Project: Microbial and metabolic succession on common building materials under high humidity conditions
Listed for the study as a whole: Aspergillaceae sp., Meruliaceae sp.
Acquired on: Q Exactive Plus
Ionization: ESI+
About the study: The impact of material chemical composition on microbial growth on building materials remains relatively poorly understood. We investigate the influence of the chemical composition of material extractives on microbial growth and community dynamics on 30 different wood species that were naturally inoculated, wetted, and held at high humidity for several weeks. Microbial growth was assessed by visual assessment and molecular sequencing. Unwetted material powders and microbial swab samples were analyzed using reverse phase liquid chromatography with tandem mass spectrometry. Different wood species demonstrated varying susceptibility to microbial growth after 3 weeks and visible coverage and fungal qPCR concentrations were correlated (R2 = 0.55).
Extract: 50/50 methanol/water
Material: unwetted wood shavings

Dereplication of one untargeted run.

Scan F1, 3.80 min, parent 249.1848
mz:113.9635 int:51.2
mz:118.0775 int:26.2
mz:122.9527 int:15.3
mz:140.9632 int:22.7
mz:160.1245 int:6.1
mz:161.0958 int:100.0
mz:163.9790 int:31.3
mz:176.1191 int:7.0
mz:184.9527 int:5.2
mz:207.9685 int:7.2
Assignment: Composition C16H25O2+; not identified further. Class: Organooxygen compounds. May be an in-source fragment.
Peak assignments: m/z 118.0775 C9H10+•; m/z 161.0958 C11H13O+ (loss of C5H12O)

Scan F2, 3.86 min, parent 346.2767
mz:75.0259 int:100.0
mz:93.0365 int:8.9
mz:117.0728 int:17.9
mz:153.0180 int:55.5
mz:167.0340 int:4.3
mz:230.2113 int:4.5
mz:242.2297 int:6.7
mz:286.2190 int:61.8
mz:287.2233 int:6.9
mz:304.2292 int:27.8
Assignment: Not annotated.

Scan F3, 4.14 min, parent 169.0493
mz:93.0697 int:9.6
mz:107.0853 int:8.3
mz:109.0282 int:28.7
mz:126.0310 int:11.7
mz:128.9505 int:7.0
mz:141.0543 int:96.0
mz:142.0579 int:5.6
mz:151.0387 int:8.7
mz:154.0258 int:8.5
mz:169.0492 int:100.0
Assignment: Composition C8H9O4+; not identified further.
Peak assignments: m/z 109.0282 C6H5O2+ (loss of C2H4O2); m/z 126.0310 C6H6O3+•; m/z 141.0543 C7H9O3+ (loss of CO); m/z 151.0387 C8H7O3+ (loss of H2O); m/z 169.0492 C8H9O4+ (precursor)

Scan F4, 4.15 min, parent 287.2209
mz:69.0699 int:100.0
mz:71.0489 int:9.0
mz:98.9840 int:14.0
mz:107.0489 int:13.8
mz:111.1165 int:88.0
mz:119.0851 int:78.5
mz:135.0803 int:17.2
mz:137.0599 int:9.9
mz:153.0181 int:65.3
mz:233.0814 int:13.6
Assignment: [M+H]+ of C16H30O4: 2,2,4-Trimethyl-1,3-pentadienol diisobutyrate, CC(C)C(=O)OCC(C)(C)C(OC(=O)C(C)C)C(C)C. Class: Carboxylic acids and derivatives.
Peak assignments: m/z 69.0699 C5H9+; m/z 71.0489 C4H7O+; m/z 107.0489 C7H7O+; m/z 111.1165 C8H15+; m/z 119.0851 C9H11+; m/z 135.0803 C9H11O+; m/z 137.0599 C8H9O2+
Candidates for C16H30O4 [M+H]+, with the chance of each: 92% 2,2,4-Trimethyl-1,3-pentadienol diisobutyrate, CC(C)C(=O)OCC(C)(C)C(OC(=O)C(C)C)C(C)C; 8% not listed

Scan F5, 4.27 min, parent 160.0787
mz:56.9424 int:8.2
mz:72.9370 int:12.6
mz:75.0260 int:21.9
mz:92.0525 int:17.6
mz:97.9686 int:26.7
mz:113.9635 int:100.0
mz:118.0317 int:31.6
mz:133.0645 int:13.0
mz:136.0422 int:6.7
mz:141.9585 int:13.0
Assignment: No annotation.

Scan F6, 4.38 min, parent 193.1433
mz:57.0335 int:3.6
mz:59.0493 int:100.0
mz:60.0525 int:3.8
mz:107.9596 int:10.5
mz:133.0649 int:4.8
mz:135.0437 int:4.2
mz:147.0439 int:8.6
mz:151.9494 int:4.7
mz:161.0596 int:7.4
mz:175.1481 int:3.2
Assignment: C9H21O4+; most likely C9H20O4 as [M+H]+. No structure assigned. Class: Organooxygen compounds.
Peak assignments: m/z 59.0493 C3H7O+
Candidates for C9H20O4 [M+H]+, with the chance of each: 26% 2-[2-(2-hydroxypropoxy)propoxy]propan-1-ol, CC(O)COC(C)COC(C)CO; 3% 3-[3-(3-hydroxypropoxy)propoxy]propan-1-ol, OCCCOCCCOCCCO; 71% not listed

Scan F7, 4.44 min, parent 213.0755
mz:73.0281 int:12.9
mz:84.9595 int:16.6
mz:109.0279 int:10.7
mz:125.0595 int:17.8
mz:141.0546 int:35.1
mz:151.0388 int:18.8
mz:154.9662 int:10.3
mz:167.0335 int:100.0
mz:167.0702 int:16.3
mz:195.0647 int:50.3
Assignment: C10H13O5+; most likely C10H12O5 as [M+H]+. No structure assigned. Class: Organooxygen compounds.
Peak assignments: m/z 73.0281 C3H5O2+; m/z 109.0279 C6H5O2+; m/z 125.0595 C7H9O2+ (loss of C3H4O3); m/z 141.0546 C7H9O3+ (loss of C3H4O2); m/z 151.0388 C8H7O3+ (loss of C2H6O2); m/z 167.0335 C8H7O4+ (loss of C2H6O); m/z 167.0702 C9H11O3+ (loss of CH2O2); m/z 195.0647 C10H11O4+ (loss of H2O)

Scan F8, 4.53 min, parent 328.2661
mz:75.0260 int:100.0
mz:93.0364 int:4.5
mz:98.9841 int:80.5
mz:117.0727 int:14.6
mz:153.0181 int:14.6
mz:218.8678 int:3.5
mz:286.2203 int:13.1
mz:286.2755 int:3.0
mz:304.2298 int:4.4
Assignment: Not annotated.

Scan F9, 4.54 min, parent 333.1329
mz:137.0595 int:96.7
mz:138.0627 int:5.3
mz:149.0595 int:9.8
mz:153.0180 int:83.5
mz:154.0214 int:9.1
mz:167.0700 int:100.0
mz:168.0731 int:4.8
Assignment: Composition C18H21O6+; not identified further.
Peak assignments: m/z 137.0595 C8H9O2+; m/z 149.0595 C9H9O2+; m/z 153.0180 C7H5O4+; m/z 167.0700 C9H11O3+

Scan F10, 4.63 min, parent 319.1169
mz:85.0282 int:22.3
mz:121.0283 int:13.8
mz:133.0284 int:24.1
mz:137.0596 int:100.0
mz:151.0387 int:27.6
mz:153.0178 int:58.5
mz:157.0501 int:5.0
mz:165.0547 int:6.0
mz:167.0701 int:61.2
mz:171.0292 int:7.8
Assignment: C17H19O6+; most likely C17H18O6 as [M+H]+. No structure assigned.
Peak assignments: m/z 85.0282 C4H5O2+; m/z 121.0283 C7H5O2+; m/z 133.0284 C8H5O2+; m/z 137.0596 C8H9O2+; m/z 151.0387 C8H7O3+; m/z 153.0178 C7H5O4+; m/z 157.0501 C7H9O4+; m/z 165.0547 C9H9O3+; m/z 167.0701 C9H11O3+; m/z 171.0292 C7H7O5+

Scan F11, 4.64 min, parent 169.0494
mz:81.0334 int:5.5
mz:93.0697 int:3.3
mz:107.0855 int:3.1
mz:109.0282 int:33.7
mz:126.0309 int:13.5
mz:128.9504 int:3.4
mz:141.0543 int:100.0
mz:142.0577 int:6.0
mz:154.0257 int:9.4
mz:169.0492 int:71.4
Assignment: Composition C8H9O4+; not identified further.
Peak assignments: m/z 81.0334 C5H5O+ (loss of C3H4O3); m/z 109.0282 C6H5O2+ (loss of C2H4O2); m/z 126.0309 C6H6O3+•; m/z 141.0543 C7H9O3+ (loss of CO); m/z 169.0492 C8H9O4+ (precursor)

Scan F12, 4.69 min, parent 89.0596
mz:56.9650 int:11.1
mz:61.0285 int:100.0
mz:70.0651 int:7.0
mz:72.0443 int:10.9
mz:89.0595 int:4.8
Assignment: Composition C4H9O2+; not identified further. May be an in-source fragment.
Peak assignments: m/z 61.0285 C2H5O2+ (loss of C2H4); m/z 89.0595 C4H9O2+ (precursor)

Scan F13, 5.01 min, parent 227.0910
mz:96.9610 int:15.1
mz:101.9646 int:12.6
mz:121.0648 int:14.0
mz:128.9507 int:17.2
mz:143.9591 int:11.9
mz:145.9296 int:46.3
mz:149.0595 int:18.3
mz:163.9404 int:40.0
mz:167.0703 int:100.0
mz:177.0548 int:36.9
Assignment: C11H15O5+; most likely C11H14O5 as [M+H]+. No structure assigned.
Peak assignments: m/z 121.0648 C8H9O+; m/z 149.0595 C9H9O2+ (loss of C2H6O3); m/z 167.0703 C9H11O3+ (loss of C2H4O2); m/z 177.0548 C10H9O3+ (loss of CH6O2)

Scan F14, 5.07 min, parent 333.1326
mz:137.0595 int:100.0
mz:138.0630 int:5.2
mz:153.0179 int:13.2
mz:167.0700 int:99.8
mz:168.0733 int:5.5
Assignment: Composition C18H21O6+; not identified further.
Peak assignments: m/z 137.0595 C8H9O2+; m/z 153.0179 C7H5O4+; m/z 167.0700 C9H11O3+

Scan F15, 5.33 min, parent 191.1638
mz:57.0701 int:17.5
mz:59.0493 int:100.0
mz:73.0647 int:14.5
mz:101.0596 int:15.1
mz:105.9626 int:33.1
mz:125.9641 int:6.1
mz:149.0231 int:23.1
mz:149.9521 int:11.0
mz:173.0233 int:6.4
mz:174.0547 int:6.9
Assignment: C10H23O3+; most likely C10H22O3 as [M+H]+. No structure assigned.
Peak assignments: m/z 57.0701 C4H9+; m/z 59.0493 C3H7O+; m/z 73.0647 C4H9O+; m/z 101.0596 C5H9O2+ (loss of C5H14O)
Candidates for C10H22O3 [M+H]+, with the chance of each: 20% 1-(1-butoxypropan-2-yloxy)propan-2-ol, CCCCOCC(C)OCC(C)O; 4% 2-(2-butoxypropoxy)propan-1-ol, CCCCOC(C)COC(C)CO; 76% not listed

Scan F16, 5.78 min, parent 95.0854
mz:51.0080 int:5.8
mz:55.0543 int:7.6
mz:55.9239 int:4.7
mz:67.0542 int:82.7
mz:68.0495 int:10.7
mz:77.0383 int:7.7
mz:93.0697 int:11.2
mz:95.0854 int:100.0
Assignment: Composition C7H11+; not identified further.
Peak assignments: m/z 55.0543 C4H7+ (loss of C3H4); m/z 67.0542 C5H7+ (loss of C2H4); m/z 95.0854 C7H11+ (precursor)

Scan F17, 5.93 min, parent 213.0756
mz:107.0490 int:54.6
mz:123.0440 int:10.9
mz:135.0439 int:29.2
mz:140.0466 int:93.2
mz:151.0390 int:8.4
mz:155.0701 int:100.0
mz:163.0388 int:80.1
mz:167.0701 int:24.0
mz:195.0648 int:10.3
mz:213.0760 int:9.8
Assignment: C10H13O5+; most likely C10H12O5 as [M+H]+. No structure assigned.
Peak assignments: m/z 107.0490 C7H7O+; m/z 123.0440 C7H7O2+ (loss of C3H6O3); m/z 135.0439 C8H7O2+ (loss of C2H6O3); m/z 140.0466 C7H8O3+•; m/z 151.0390 C8H7O3+ (loss of C2H6O2); m/z 155.0701 C8H11O3+ (loss of C2H2O2); m/z 163.0388 C9H7O3+ (loss of CH6O2); m/z 167.0701 C9H11O3+ (loss of CH2O2); m/z 195.0648 C10H11O4+ (loss of H2O); m/z 213.0760 C10H13O5+ (precursor)
Candidates for C10H12O5 [M+H]+, with the chance of each: 34% Danielone, COc1cc(C(=O)CO)cc(OC)c1O; 66% not listed

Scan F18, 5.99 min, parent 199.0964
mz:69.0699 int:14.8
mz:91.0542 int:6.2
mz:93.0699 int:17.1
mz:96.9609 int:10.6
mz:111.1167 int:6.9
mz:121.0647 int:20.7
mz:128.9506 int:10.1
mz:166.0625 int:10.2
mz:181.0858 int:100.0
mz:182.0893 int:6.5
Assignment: C10H15O4+; most likely C10H14O4 as [M+H]+. No structure assigned. Class: Phenols.
Peak assignments: m/z 69.0699 C5H9+; m/z 91.0542 C7H7+; m/z 93.0699 C7H9+; m/z 111.1167 C8H15+ (loss of C2O4); m/z 121.0647 C8H9O+ (loss of C2H6O3); m/z 166.0625 C9H10O3+•; m/z 181.0858 C10H13O3+ (loss of H2O)

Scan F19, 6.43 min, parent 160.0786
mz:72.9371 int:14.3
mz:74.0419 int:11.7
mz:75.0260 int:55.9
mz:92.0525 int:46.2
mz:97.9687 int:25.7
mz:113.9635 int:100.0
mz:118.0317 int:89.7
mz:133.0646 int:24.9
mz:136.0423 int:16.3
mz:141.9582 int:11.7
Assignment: Not annotated.

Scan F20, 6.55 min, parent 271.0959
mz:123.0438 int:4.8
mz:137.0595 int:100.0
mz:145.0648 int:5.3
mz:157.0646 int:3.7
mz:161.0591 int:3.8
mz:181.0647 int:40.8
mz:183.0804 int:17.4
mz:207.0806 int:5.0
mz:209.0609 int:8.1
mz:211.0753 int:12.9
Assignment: Ion formula probably C16H15O4+.
Peak assignments: m/z 123.0438 C7H7O2+; m/z 137.0595 C8H9O2+; m/z 145.0648 C10H9O+; m/z 181.0647 C13H9O+ (loss of C3H6O3); m/z 183.0804 C13H11O+ (loss of C3H4O3); m/z 207.0806 C15H11O+ (loss of CH2O2 + H2O); m/z 211.0753 C14H11O2+ (loss of C2H4O2)

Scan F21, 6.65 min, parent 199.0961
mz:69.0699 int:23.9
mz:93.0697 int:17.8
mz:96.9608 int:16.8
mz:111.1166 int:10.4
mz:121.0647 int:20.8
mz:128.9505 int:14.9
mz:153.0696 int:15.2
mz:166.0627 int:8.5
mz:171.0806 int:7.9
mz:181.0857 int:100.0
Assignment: C10H15O4+; most likely C10H14O4 as [M+H]+. No structure assigned. Class: Phenols.
Peak assignments: m/z 69.0699 C5H9+; m/z 93.0697 C7H9+; m/z 111.1166 C8H15+ (loss of C2O4); m/z 121.0647 C8H9O+ (loss of C2H6O3); m/z 181.0857 C10H13O3+ (loss of H2O)

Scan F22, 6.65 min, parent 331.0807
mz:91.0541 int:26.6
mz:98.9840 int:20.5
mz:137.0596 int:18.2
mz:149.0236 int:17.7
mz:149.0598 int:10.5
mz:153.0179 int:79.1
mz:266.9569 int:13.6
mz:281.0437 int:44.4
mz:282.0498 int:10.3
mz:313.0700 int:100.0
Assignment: Composition C17H15O7+; not identified further.
Peak assignments: m/z 91.0541 C7H7+; m/z 137.0596 C8H9O2+; m/z 149.0236 C8H5O3+; m/z 149.0598 C9H9O2+; m/z 153.0179 C7H5O4+; m/z 281.0437 C16H9O5+ (loss of CH6O2); m/z 313.0700 C17H13O6+ (loss of H2O)

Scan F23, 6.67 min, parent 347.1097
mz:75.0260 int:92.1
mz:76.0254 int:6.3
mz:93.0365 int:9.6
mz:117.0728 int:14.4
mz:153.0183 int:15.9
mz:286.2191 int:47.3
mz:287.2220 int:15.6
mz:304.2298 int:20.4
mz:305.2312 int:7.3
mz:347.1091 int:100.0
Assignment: Unknown.

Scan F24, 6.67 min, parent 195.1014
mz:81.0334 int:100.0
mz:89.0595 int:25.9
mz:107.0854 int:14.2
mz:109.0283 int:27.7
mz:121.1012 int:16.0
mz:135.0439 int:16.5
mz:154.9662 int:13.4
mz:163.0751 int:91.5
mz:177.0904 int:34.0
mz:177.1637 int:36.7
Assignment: Composition C11H15O3+; not identified further.
Peak assignments: m/z 81.0334 C5H5O+; m/z 107.0854 C8H11+ (loss of C3H4O3); m/z 109.0283 C6H5O2+ (loss of C5H10O); m/z 121.1012 C9H13+ (loss of C2H2O3); m/z 135.0439 C8H7O2+ (loss of C3H8O); m/z 163.0751 C10H11O2+ (loss of CH4O); m/z 177.0904 C11H13O2+ (loss of H2O)

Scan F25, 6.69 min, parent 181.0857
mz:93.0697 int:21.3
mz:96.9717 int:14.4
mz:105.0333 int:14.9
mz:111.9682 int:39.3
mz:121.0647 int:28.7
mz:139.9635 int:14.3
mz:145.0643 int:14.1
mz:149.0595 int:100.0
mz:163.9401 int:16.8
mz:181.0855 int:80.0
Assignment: Composition C10H13O3+; not identified further.
Peak assignments: m/z 93.0697 C7H9+ (loss of C3H4O3); m/z 105.0333 C7H5O+ (loss of C3H8O2); m/z 121.0647 C8H9O+ (loss of C2H4O2); m/z 145.0643 C10H9O+ (loss of 2 H2O); m/z 149.0595 C9H9O2+ (loss of CH4O); m/z 181.0855 C10H13O3+ (precursor)

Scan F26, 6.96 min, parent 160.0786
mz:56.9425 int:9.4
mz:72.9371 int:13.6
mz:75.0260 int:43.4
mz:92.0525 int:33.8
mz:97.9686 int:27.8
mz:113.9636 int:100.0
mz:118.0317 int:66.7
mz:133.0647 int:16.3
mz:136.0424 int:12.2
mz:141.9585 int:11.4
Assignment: No annotation.

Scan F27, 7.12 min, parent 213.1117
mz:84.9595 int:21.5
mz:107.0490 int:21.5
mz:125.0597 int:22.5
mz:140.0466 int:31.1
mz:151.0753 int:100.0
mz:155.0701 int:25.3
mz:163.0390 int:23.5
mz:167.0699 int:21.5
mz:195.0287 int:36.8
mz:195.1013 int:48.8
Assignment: C11H17O4+; most likely C11H16O4 as [M+H]+. No structure assigned.
Peak assignments: m/z 107.0490 C7H7O+; m/z 125.0597 C7H9O2+ (loss of C4H8O2); m/z 140.0466 C7H8O3+•; m/z 151.0753 C9H11O2+ (loss of C2H6O2); m/z 155.0701 C8H11O3+ (loss of C3H6O); m/z 167.0699 C9H11O3+ (loss of C2H6O); m/z 195.1013 C11H15O3+ (loss of H2O)

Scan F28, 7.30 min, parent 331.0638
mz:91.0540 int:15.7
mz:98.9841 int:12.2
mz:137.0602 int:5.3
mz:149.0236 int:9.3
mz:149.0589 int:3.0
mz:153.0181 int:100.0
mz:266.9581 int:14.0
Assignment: Not annotated.

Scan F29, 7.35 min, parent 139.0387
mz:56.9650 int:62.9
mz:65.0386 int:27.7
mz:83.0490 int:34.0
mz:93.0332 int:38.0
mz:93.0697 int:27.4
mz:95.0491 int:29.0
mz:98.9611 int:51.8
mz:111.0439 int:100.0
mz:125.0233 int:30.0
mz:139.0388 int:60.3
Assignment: Composition C7H7O3+; not identified further.
Peak assignments: m/z 65.0386 C5H5+ (loss of C2H2O3); m/z 83.0490 C5H7O+ (loss of C2O2); m/z 93.0332 C6H5O+ (loss of CH2O2); m/z 95.0491 C6H7O+ (loss of CO2); m/z 111.0439 C6H7O2+ (loss of CO); m/z 125.0233 C6H5O3+ (loss of CH2); m/z 139.0388 C7H7O3+ (precursor)

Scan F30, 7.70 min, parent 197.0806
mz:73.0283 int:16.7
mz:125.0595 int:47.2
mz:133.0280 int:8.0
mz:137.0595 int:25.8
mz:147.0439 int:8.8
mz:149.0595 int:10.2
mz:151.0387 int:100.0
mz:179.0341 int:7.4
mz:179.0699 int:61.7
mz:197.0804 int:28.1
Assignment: Composition C10H13O4+; not identified further. Class: Organooxygen compounds.
Peak assignments: m/z 73.0283 C3H5O2+; m/z 125.0595 C7H9O2+ (loss of C3H4O2); m/z 133.0280 C8H5O2+ (loss of C2H8O2); m/z 137.0595 C8H9O2+ (loss of C2H4O2); m/z 147.0439 C9H7O2+ (loss of CH6O2); m/z 149.0595 C9H9O2+ (loss of CH4O2); m/z 151.0387 C8H7O3+ (loss of C2H6O); m/z 179.0699 C10H11O3+ (loss of H2O); m/z 197.0804 C10H13O4+ (precursor)
